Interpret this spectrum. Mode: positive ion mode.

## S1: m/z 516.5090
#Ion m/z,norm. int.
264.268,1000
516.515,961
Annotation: No confident match or formula. tR 7.2 min.

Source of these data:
Study design: Serum from people with fatty liver disease (NAFLD/NASH) was collected at baseline and after 1 and 12 months of subcutaneous leptin treatment. The study asks how the serum metabolome changes during leptin administration.
Run details: run type: standard; method: positive mode QTOF; material: lipid standards
Dataset: Metabolomics Workbench ST000677 - GNPS - Nonalcoholic steatohepatitis (NASH) changes with S.Q. Leptin administrations
